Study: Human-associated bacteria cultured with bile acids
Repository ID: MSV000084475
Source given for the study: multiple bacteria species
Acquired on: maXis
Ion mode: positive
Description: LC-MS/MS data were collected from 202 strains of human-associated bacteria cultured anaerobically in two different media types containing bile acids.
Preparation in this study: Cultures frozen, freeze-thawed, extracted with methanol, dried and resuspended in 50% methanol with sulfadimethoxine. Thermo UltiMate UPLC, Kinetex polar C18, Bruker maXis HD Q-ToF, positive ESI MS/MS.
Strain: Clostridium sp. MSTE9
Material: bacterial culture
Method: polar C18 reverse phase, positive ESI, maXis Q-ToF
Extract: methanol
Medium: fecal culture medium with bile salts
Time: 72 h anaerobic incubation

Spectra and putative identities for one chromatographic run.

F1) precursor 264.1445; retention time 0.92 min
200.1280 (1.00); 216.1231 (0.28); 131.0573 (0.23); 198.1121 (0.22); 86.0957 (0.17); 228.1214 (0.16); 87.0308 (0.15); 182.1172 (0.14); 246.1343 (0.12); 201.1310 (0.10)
Likely formula C11H21NO6 ([M+H]+, ion C11H22NO6+).

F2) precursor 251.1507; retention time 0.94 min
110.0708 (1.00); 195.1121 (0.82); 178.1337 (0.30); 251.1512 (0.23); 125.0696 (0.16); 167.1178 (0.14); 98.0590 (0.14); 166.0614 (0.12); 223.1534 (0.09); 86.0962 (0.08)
Likely formula C12H18N4O2 ([M+H]+, ion C12H19N4O2+).
Candidates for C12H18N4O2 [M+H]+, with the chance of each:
  Cyclo(histidyl-leucyl), CC(C)CC1NC(=O)C(Cc2cnc[nH]2)NC1=O, p=0.37
  other, p=0.63

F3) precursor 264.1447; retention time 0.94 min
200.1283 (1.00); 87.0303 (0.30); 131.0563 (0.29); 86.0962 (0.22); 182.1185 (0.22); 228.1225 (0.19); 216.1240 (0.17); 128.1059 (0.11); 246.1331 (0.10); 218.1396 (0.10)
Likely formula C11H21NO6 ([M+H]+, ion C11H22NO6+). Class: Carboxylic acids and derivatives.
Candidates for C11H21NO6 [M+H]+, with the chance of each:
  CC(C)CC(NCC(=O)C(O)C(O)CO)C(=O)O, p=0.19
  CC(C)CC(NCC1(O)OCC(O)C1O)C(=O)O (in silico), p=0.16
  other, p=0.65

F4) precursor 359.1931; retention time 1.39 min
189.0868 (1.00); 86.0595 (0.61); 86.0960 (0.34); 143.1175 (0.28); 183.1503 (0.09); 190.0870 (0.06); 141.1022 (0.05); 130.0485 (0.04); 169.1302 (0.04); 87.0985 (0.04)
Likely formula C15H26N4O6 ([M+H]+, ion C15H27N4O6+).
Candidates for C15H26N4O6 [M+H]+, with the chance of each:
  CC(C)CC(NC(=O)CN)C(=O)N1CC(O)CC1C(=O)NCC(=O)O (in silico), p=0.10
  CCC(C)C(NC(=O)CN)C(=O)N1CC(O)CC1C(=O)NCC(=O)O (in silico), p=0.04
  other, p=0.86

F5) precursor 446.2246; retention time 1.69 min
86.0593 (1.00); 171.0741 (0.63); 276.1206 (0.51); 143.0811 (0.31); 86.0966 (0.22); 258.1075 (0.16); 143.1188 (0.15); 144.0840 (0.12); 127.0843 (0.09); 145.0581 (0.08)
Likely formula C18H31N5O8 ([M+H]+, ion C18H32N5O8+).
Candidates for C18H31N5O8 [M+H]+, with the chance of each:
  CC(C)CC(NC(=O)CN)C(=O)N1CC(O)CC1C(=O)NCC(=O)NC(CO)C(=O)O (in silico), p=0.07
  CCC(C)C(NC(=O)CN)C(=O)N1CC(O)CC1C(=O)NCC(=O)NC(CO)C(=O)O (in silico), p=0.04
  other, p=0.89

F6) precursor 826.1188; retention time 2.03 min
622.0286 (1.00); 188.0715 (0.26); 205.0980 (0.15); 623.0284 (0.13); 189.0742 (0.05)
No annotation.

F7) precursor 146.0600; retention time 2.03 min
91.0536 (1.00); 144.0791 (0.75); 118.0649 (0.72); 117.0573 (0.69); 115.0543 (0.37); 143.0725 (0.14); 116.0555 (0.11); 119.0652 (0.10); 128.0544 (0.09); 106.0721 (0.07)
Composition C9H8NO+; not identified further. May be an in-source fragment.

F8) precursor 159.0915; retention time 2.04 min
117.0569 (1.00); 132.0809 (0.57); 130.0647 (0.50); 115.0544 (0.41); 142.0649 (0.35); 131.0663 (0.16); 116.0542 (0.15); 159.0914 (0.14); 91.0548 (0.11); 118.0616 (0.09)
Likely formula C10H10N2 ([M+H]+, ion C10H11N2+).
Candidates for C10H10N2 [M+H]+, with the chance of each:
  1,2,3,4-tetrahydropyrrolo[2,3-b]indole, c1ccc2c3c([nH]c2c1)NCC3, p=0.39
  3-(aziridin-2-yl)-1H-indole, c1ccc2c(C3CN3)c[nH]c2c1, p=0.10
  2-(1H-indol-3-yl)ethanimine, N=CCc1c[nH]c2ccccc12, p=0.06
  other, p=0.45

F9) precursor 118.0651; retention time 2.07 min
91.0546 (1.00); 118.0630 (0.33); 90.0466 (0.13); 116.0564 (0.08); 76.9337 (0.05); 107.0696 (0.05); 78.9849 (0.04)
Composition C8H8N+; not identified further.

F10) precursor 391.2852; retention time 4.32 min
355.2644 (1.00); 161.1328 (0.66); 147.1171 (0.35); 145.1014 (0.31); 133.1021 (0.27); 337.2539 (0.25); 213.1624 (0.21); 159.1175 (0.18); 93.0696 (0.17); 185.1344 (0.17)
Likely formula C24H38O4 ([M+H]+, ion C24H39O4+).
Candidates, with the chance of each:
  CC(CCC(=O)O)C1CCC2C3CC(=O)C4CC(O)CCC4(C)C3CCC12C as [M+H]+, p=0.16
  3beta,7beta-Dihydroxychol-5-en-24-oic Acid, CC(CCC(=O)O)C1CCC2C3C(O)C=C4CC(O)CCC4(C)C3CCC12C as [M+H]+, p=0.06
  Muricholic acid, CC(CCC(=O)O)C1CCC2C3C(O)C(O)C4CC(O)CCC4(C)C3CCC12C as [M+H-H2O]+, p=0.04
  12alpha-hydroxy-3-oxo-5beta-cholan-24-oate, CC(CCC(=O)O)C1CCC2C3CCC4CC(=O)CCC4(C)C3CC(O)C12C as [M+H]+, p=0.04
  other, p=0.70

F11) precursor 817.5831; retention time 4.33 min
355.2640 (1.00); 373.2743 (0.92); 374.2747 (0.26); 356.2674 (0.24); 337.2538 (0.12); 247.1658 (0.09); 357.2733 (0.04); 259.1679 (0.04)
Composition C48H81O10+; not identified further. Class: Steroids and steroid derivatives.
Candidates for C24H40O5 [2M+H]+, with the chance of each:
  cholic acid, CC(CCC(=O)O)C1CCC2C3C(O)CC4CC(O)CCC4(C)C3CC(O)C12C, p=0.30
  other, p=0.70

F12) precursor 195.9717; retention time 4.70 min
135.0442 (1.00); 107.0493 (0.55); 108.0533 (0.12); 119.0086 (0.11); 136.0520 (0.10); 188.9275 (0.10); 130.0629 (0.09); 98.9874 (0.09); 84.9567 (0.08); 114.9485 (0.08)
Unassigned.

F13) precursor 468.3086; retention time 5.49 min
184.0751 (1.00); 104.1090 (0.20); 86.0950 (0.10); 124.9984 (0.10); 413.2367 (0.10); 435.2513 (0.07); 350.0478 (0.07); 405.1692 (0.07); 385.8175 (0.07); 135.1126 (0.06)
Composition C22H47NO7P+; not identified further.

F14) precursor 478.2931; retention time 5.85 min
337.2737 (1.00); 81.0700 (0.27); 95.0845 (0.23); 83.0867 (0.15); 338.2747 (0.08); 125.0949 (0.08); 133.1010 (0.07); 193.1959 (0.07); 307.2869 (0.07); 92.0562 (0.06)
LPE 18:2, C23H44NO7P, [M+H]+; lysophosphatidylethanolamine by its class-specific fragments. The chain is known only by its carbons and double bonds.

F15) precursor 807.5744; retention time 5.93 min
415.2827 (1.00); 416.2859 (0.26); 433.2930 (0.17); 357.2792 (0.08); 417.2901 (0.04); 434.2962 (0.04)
Composition C48H80NaO8+; not identified further.

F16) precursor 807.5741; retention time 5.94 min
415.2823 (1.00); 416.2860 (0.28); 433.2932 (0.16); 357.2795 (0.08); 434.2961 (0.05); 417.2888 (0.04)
Composition C48H80NaO8+; not identified further.

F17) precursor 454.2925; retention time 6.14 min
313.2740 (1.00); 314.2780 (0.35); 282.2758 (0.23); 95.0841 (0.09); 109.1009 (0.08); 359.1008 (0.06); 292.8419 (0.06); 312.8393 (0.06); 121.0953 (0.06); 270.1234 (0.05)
Lipid: LPE 16:0 (C21H44NO7P, [M+H]+). The spectrum gives chain length, not branching or attachment site.

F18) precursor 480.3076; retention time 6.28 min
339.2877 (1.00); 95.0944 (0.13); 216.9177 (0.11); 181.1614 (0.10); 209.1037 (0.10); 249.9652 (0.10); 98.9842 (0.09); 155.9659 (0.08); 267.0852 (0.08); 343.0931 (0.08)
LPE 18:1, C23H46NO7P, [M+H]+; lysophosphatidylethanolamine by its class-specific fragments. Double-bond position and branching are not determined.

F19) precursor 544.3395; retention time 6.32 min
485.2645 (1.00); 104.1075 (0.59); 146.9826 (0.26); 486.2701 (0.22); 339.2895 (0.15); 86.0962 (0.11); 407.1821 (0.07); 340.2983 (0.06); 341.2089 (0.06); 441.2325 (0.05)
C26H52NO7P, [M+Na]+: LPC 18:1 or an isomer (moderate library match).

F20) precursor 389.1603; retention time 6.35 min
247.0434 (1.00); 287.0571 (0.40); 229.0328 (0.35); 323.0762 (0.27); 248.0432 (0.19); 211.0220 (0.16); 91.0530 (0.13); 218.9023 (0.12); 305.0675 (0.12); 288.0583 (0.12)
No annotation.

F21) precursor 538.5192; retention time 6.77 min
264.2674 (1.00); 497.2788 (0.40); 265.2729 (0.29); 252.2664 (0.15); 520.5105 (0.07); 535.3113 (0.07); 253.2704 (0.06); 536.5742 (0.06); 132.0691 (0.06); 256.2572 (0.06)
Level 3: Cer 18:1;O2/16:0 | C34H67NO3 | [M+H]+. Double-bond positions are not determined.

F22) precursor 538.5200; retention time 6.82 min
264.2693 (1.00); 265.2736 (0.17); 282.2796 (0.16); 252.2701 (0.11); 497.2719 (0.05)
Level 3: Cer 18:1;O2/16:0 | C34H67NO3 | [M+H]+. Double-bond positions are not determined.

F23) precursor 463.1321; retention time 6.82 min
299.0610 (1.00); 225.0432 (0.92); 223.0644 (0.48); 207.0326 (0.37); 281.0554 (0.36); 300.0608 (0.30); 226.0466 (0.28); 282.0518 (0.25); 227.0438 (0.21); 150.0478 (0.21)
Composition C23H22F3N2O3S+; not identified further.

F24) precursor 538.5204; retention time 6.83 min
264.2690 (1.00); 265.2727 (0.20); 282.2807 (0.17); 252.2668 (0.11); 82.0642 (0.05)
Head-group and chain ions give ceramide: Cer 18:1;O2/16:0, C34H67NO3, [M+H]+. Double-bond positions are not determined.

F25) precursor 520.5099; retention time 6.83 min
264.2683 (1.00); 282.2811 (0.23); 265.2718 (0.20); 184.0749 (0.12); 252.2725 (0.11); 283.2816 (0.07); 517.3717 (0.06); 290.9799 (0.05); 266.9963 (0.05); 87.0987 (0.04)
ceramide; Cer 18:1;O2/16:0; C34H67NO3; [M+H-H2O]+.

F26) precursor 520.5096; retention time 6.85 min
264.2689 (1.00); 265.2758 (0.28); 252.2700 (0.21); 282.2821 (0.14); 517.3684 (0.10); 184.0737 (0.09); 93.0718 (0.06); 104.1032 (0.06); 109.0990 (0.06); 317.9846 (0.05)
Lipid: Cer 18:1;O2/16:0 (C34H67NO3, [M+H-H2O]+). Double-bond positions are not determined.

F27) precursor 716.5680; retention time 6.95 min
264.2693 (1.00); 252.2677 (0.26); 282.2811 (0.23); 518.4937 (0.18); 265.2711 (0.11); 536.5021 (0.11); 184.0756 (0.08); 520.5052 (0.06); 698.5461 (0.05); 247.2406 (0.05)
Tentative: HexCer 34:1;O3 (C40H77NO9, [M+H]+). Only the total of carbons and double bonds is known.
